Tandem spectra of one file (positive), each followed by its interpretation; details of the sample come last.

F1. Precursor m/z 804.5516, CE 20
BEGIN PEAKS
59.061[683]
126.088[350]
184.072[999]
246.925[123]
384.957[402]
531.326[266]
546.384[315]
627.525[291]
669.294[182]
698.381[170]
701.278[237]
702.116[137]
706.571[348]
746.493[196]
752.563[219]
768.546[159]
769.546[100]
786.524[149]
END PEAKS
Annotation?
Fragments are those of a phosphatidylcholine. Mass fits PC 38:7, C46H78NO8P, as [M+H]+. Elutes at 4.0 min.
Peak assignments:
  706.571 C46H76NO4+ (H3PO4 lost)
  184.072 C5H15NO4P+

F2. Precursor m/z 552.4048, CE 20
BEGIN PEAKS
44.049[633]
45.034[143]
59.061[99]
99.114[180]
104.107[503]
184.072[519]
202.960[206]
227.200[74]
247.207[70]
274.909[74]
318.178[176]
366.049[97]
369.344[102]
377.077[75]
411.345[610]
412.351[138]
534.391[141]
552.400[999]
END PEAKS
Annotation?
Lipid: LPC 20:0 (C28H58NO7P, [M+H]+). Branching and the place of the chain on the backbone are not determined. Elutes at 4.2 min.
Peak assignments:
  552.400 C28H59NO7P+ (precursor)
  534.391 C28H57NO6P+ (H2O lost)
  411.345 C25H47O4+
  247.207 C17H27O+
  227.200 C14H27O2+
  184.072 C5H15NO4P+
  104.107 C5H14NO+
  45.034 C2H5O+
  44.049 C2H6N+

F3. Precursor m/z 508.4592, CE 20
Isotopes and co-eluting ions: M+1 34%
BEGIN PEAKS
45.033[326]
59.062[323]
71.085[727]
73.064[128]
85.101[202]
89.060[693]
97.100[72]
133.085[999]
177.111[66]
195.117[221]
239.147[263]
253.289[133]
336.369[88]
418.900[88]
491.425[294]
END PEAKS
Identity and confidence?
Likely formula C28H58O6 ([M+NH4]+, ion C28H62NO6+). Elutes at 5.0 min.
Peak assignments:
  491.425 C28H59O6+ (NH3 lost)
  253.289 C18H37+
  239.147 C10H23O6+
  97.100 C7H13+
  85.101 C6H13+
  73.064 C4H9O+
  71.085 C5H11+
  45.033 C2H5O+
Chance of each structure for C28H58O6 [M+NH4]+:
  48% 2-[2-[2-[2-(2-octadecoxyethoxy)ethoxy]ethoxy]ethoxy]ethanol, CCCCCCCCCCCCCCCCCCOCCOCCOCCOCCOCCO
  52% none of these

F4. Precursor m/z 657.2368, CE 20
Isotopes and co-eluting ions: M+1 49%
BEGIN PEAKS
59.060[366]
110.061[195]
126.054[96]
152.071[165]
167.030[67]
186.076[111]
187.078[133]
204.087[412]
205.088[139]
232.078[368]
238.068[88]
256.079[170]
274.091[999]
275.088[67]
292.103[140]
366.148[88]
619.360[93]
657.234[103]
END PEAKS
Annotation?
Ion formula C25H41N2O18+; adduct and structure open. Class: Organooxygen compounds. Elutes at 5.0 min.
Peak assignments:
  657.234 C25H41N2O18+ (precursor)
  292.103 C11H18NO8+
  274.091 C11H16NO7+
  256.079 C11H14NO6+
  232.078 C16H10NO+
  204.087 C8H14NO5+
  186.076 C8H12NO4+
  167.030 C3H7N2O6+
  152.071 C8H10NO2+
  126.054 C6H8NO2+
  110.061 C6H8NO+
  59.060 C2H7N2+

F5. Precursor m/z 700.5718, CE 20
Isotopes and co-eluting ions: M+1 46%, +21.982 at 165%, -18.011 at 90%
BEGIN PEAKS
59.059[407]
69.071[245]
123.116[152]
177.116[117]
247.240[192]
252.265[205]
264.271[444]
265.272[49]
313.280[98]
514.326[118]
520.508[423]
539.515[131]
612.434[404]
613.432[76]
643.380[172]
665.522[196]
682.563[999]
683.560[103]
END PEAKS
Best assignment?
hexosylceramide; HexCer 18:1;O2/16:0; C40H77NO8; [M+H]+. Elutes at 7.4 min.
Peak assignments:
  682.563 C40H76NO7+ (H2O lost)
  539.515 C38H67O+
  520.508 C34H66NO2+
  264.271 C18H34N+
  252.265 C17H34N+
  247.240 C18H31+
  123.116 C9H15+
  69.071 C5H9+

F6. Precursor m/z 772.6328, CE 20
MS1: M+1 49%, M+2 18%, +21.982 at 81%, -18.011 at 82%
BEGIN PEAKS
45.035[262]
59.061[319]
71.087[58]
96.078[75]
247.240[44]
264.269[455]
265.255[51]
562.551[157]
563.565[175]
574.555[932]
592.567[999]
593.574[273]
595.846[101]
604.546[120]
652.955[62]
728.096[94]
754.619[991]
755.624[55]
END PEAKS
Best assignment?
Lipid HexCer 38:1;O3 (C44H85NO9, [M+H]+); chains and positions are not fixed. Elutes at 7.8 min.
Peak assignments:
  754.619 C44H84NO8+ (H2O lost)
  604.546 C35H74NO6+
  592.567 C38H74NO3+
  574.555 C38H72NO2+
  562.551 C37H72NO2+
  264.269 C18H34N+
  247.240 C18H31+
  71.087 C5H11+
  45.035 C2H5O+

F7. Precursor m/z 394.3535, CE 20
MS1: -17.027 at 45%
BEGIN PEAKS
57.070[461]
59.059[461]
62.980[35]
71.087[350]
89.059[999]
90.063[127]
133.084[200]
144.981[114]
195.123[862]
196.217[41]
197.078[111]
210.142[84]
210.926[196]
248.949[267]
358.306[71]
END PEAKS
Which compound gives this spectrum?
Likely formula C21H44O5 ([M+NH4]+, ion C21H48NO5+). Class: Organooxygen compounds. Elutes at 9.1 min.
Peak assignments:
  195.123 C8H19O5+
  71.087 C5H11+
  57.070 C4H9+
Chance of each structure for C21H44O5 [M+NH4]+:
  15% 2-[2-[2-(2-tridecoxyethoxy)ethoxy]ethoxy]ethanol, CCCCCCCCCCCCCOCCOCCOCCOCCO
  3% CCCCCCCCCCCC(C)OCCOCCOCCOCCO (in silico)
  82% none of these

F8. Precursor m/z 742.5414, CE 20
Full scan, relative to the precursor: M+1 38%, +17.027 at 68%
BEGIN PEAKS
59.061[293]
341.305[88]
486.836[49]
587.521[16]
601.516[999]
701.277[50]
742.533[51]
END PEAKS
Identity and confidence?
[M+H]+ of PE 36:3, C41H76NO8P (rule-based lipid annotation). Elutes at 9.3 min.
Peak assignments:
  742.533 C41H77NO8P+ (precursor)
  601.516 C39H69O4+
  341.305 C21H41O3+

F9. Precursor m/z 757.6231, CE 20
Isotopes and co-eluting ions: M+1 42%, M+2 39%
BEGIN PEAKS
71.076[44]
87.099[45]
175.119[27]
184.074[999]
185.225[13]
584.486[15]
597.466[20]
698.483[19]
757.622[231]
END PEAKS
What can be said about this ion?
[M+H]+ of SM 38:2;O2, C43H85N2O6P (rule-based lipid annotation). Elutes at 9.5 min.

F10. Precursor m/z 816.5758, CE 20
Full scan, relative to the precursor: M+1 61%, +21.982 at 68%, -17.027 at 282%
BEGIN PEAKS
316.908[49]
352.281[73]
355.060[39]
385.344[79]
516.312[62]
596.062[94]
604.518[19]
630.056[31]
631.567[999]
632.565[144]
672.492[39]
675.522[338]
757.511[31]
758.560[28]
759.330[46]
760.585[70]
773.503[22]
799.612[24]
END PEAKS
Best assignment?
phosphatidylserine; PS 38:2; C44H82NO10P; [M+H]+. Sum composition; the individual chains are not resolved. Elutes at 9.6 min.
Peak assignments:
  675.522 C41H71O7+
  631.567 C41H75O4+
  385.344 C27H45O+
  352.281 C21H38NO3+

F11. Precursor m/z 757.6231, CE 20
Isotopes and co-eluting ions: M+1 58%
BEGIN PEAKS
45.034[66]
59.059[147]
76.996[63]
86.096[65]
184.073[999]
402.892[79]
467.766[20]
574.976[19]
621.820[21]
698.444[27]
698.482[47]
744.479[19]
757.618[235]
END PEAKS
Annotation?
Fragments are those of a sphingomyelin. Mass fits SM 38:2;O2, C43H85N2O6P, as [M+H]+. Sum composition; the individual chains are not resolved. Elutes at 9.6 min.
Peak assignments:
  757.618 C43H86N2O6P+ (precursor)
  184.073 C5H15NO4P+
  86.096 C5H12N+
  59.059 C2H7N2+
  45.034 C2H5O+

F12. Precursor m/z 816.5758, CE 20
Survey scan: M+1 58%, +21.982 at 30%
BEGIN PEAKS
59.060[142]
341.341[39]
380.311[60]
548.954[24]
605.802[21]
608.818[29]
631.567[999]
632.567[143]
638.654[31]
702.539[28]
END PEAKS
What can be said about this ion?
Lipid: PS 38:2 (C44H82NO10P, [M+H]+). Elutes at 10.0 min.
Peak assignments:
  631.567 C41H75O4+

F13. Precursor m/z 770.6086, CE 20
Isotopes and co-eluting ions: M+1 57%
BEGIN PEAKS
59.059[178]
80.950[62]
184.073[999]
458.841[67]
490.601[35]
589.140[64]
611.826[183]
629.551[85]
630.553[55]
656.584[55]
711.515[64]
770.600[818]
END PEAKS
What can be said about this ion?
Lipid: PC O-36:3 (C44H84NO7P, [M+H]+). Elutes at 11.0 min.
Peak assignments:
  770.600 C44H85NO7P+ (precursor)
  630.553 C37H77NO4P+
  629.551 C41H73O4+

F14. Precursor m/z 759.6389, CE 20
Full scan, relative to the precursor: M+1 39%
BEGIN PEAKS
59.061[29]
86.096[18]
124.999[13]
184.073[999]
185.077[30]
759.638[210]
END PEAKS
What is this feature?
sphingomyelin; SM 38:1;O2; C43H87N2O6P; [M+H]+. Elutes at 11.4 min.
Peak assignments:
  759.638 C43H88N2O6P+ (precursor)
  184.073 C5H15NO4P+

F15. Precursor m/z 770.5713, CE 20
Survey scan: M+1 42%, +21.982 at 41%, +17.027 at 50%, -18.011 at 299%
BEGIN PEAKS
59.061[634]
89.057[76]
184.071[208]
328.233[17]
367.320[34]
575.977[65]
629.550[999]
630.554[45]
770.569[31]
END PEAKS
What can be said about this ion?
Ion formula C43H81NO8P+; adduct and structure open. Elutes at 11.4 min.
Peak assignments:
  770.569 C43H81NO8P+ (precursor)
  629.550 C41H73O4+
  184.071 C5H15NO4P+

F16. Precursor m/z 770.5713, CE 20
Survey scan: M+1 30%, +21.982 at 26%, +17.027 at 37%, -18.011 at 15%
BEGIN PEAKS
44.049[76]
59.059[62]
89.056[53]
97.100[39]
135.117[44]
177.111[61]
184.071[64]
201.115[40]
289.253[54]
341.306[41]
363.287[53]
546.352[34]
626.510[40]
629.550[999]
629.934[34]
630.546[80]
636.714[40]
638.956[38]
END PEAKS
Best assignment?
Ion formula C43H81NO8P+; adduct and structure open. Class: Glycerophospholipids. Elutes at 11.5 min.
Peak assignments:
  630.546 C40H72NO4+
  629.550 C41H73O4+
  363.287 C23H39O3+
  341.306 C21H41O3+
  289.253 C20H33O+
  184.071 C5H15NO4P+
  135.117 C10H15+
  44.049 C2H6N+

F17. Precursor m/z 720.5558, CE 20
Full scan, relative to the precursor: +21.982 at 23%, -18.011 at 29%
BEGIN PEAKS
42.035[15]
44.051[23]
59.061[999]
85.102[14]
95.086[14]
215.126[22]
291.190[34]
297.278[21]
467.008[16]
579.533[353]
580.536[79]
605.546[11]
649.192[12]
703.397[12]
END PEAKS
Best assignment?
Fragments are those of a phosphatidylethanolamine. Mass fits PE 34:0, C39H78NO8P, as [M+H]+. Sum composition; the individual chains are not resolved. Elutes at 11.5 min.
Peak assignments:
  579.533 C37H71O4+

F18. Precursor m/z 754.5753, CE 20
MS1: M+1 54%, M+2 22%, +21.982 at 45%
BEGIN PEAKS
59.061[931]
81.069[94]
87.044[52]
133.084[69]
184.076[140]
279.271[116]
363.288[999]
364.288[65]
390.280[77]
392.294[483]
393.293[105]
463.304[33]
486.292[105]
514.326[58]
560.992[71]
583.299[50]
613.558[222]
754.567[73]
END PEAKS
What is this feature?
Ion formula C43H81NO7P+; adduct and structure open. Class: Glycerophospholipids. Elutes at 11.7 min.
Peak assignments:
  754.567 C43H81NO7P+ (precursor)
  613.558 C41H73O3+
  514.326 C27H49NO6P+
  486.292 C25H45NO6P+
  363.288 C23H39O3+
  184.076 C12H10NO+
  87.044 C4H7O2+
  81.069 C6H9+

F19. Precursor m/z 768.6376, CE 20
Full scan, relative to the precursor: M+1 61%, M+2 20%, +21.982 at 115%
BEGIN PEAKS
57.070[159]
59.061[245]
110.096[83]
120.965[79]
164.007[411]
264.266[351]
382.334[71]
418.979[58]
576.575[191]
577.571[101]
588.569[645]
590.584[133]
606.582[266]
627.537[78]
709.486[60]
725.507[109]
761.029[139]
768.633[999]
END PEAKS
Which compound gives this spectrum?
Fragments are those of a hexosylceramide. Mass fits HexCer 18:1;O2/21:1, C45H85NO8, as [M+H]+. Double-bond positions are not determined. Elutes at 11.7 min.
Peak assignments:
  768.633 C45H86NO8+ (precursor)
  606.582 C39H76NO3+
  590.584 C39H76NO2+
  588.569 C39H74NO2+
  577.571 C42H73+
  576.575 C38H74NO2+
  382.334 C23H44NO3+
  264.266 C18H34N+
  110.096 C7H12N+
  57.070 C4H9+

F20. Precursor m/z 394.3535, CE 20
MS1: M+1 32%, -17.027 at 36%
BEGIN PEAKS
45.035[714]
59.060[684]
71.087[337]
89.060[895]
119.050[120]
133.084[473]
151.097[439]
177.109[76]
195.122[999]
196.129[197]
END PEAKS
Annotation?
Likely formula C21H44O5 ([M+NH4]+, ion C21H48NO5+). Class: Organooxygen compounds. Elutes at 11.8 min.
Peak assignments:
  195.122 C8H19O5+
  151.097 C6H15O4+
  71.087 C5H11+
  45.035 C2H5O+
Chance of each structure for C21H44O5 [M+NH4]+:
  16% 2-[2-[2-(2-tridecoxyethoxy)ethoxy]ethoxy]ethanol, CCCCCCCCCCCCCOCCOCCOCCOCCO
  3% CCCCCCCCCCCC(C)OCCOCCOCCOCCO (in silico)
  81% none of these

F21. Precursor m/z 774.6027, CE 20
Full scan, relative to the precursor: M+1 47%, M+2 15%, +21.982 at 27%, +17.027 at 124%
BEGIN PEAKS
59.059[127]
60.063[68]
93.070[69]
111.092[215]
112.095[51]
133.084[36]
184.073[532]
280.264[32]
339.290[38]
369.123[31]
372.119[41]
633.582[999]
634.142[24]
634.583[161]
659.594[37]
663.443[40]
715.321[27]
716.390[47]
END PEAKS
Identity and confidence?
Ion formula C43H85NO8P+; adduct and structure open. Class: Glycerophospholipids. Elutes at 12.0 min.
Peak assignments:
  633.582 C41H77O4+
  184.073 C5H15NO4P+
  93.070 C7H9+

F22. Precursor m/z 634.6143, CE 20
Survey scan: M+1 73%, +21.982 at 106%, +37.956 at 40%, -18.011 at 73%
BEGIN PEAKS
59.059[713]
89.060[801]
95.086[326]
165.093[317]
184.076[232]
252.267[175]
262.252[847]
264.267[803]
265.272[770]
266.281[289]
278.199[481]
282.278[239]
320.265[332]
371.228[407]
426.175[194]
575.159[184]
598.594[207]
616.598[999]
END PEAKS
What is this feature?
Level 3: Cer 41:2;O2 | C41H79NO3 | [M+H]+. Elutes at 12.1 min.
Peak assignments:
  616.598 C41H78NO2+ (H2O lost)
  598.594 C41H76NO+ (2 H2O lost)
  282.278 C18H36NO+
  266.281 C18H36N+
  264.267 C18H34N+
  262.252 C18H32N+
  252.267 C17H34N+
  95.086 C7H11+

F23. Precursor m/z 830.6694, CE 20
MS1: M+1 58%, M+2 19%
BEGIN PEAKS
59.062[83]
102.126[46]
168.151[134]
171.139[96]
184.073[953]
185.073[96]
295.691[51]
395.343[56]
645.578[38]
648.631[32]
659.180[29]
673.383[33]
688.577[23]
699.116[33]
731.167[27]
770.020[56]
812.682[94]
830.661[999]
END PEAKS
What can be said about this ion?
Lipid PC 39:1 (C47H92NO8P, [M+H]+); chains and positions are not fixed. Elutes at 12.2 min.
Peak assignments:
  830.661 C47H93NO8P+ (precursor)
  184.073 C5H15NO4P+
  171.139 C10H19O2+
  102.126 C6H16N+

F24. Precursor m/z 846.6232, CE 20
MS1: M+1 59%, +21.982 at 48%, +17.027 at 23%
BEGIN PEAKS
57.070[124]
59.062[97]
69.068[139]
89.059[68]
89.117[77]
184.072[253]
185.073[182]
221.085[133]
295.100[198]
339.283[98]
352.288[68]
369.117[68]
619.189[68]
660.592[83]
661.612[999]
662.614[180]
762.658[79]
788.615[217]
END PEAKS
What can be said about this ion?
Lipid: PS 40:1 (C46H88NO10P, [M+H]+). Elutes at 12.3 min.
Peak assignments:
  661.612 C43H81O4+
  660.592 C42H78NO4+
  57.070 C4H9+

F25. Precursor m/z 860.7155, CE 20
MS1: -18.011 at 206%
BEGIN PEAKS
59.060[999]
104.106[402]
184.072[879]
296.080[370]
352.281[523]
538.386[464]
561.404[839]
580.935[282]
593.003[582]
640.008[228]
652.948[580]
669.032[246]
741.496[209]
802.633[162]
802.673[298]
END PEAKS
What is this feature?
Fragments are those of a phosphatidylcholine. Mass fits PC 41:0, C49H98NO8P, as [M+H]+. Elutes at 12.3 min.
Peak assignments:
  802.673 C46H93NO7P+ (C3H6O lost)
  802.633 C45H89NO8P+ (C4H10 lost)
  538.386 C27H57NO7P+
  352.281 C21H38NO3+
  184.072 C5H15NO4P+
  104.106 C5H14NO+

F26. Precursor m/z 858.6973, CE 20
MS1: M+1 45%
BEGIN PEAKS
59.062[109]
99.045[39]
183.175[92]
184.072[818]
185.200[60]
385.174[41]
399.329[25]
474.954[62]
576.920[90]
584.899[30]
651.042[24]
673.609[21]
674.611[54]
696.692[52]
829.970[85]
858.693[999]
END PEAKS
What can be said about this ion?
Fragments are those of a phosphatidylcholine. Mass fits PC 41:1, C49H96NO8P, as [M+H]+. Elutes at 12.5 min.
Peak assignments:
  858.693 C49H97NO8P+ (precursor)
  674.611 C43H80NO4+
  184.072 C5H15NO4P+
  183.175 C12H23O+
  99.045 C5H7O2+

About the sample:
Study organism: Mesocricetus auratus
Instrument: Agilent 6545 QTOF
Run details: chromatography: Reversed phase; Agilent InfinityLab Poroshell 120 EC-C18 (100 x 3mm,2.7um); material: Brain
Data set: Advanced Lipidomics Using UHPLC-ESI-QTOF-MS/MS Reveals Novel Lipids in Hibernating Syrian Hamsters
